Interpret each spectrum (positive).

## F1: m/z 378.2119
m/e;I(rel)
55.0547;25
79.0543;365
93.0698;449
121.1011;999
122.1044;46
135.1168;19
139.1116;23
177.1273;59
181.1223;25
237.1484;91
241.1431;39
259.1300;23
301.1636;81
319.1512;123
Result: C17H32NO8+; most likely C17H28O8 as [M+NH4]+. No structure assigned. Class: Carboxylic acids and derivatives. RT 4.8 min.
Structure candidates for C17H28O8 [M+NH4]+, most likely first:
  4,6,8-triacetyloxynonan-2-yl acetate, CC(=O)OC(C)CC(CC(CC(C)OC(C)=O)OC(C)=O)OC(C)=O: 0.21
  [5-acetyloxy-3,3-bis(2-acetyloxyethyl)pentyl] acetate, CC(=O)OCCC(CCOC(C)=O)(CCOC(C)=O)CCOC(C)=O: 0.14
  [(2R,3R,4R,5S)-3,4,5-triacetyloxynonan-2-yl] acetate, CCCCC(OC(C)=O)C(OC(C)=O)C(OC(C)=O)C(C)OC(C)=O: 0.06
  not listed: 0.59
Peak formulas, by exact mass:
  79.0543 C6H7+
  93.0698 C7H9+
  177.1273 C12H17O+
  237.1484 C14H21O3+
  301.1636 C15H25O6+ loss of C2H7NO2

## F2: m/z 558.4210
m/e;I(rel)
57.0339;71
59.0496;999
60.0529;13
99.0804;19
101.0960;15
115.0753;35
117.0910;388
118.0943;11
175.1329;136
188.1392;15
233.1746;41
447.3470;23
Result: PPG (9), CC(O)COC(C)COC(C)COC(C)COC(C)COC(C)COC(C)COC(C)COC(C)CO; C27H56O10, [M+NH4]+. No standard was run. RT 4.9 min.
Structure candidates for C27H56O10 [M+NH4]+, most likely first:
  PPG (9), CC(O)COC(C)COC(C)COC(C)COC(C)COC(C)COC(C)COC(C)COC(C)CO: 0.97
  not listed: 0.03
Peak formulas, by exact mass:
  57.0339 C3H5O+
  59.0496 C3H7O+
  117.0910 C6H13O2+
  175.1329 C9H19O3+
  233.1746 C12H25O4+

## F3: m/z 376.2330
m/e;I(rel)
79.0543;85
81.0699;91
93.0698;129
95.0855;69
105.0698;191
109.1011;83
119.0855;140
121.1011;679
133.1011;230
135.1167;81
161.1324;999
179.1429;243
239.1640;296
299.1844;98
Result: C18H34NO7+; most likely C18H30O7 as [M+NH4]+. No structure assigned. RT 4.9 min.
Peak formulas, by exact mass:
  79.0543 C6H7+
  81.0699 C6H9+
  93.0698 C7H9+
  95.0855 C7H11+
  105.0698 C8H9+
  109.1011 C8H13+
  119.0855 C9H11+
  135.1167 C10H15+
  161.1324 C12H17+
  179.1429 C12H19O+
  239.1640 C14H23O3+
  299.1844 C16H27O5+ loss of C2H7NO2

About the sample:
Organism: Homo sapiens
Mass spectrometer: Q Exactive
Study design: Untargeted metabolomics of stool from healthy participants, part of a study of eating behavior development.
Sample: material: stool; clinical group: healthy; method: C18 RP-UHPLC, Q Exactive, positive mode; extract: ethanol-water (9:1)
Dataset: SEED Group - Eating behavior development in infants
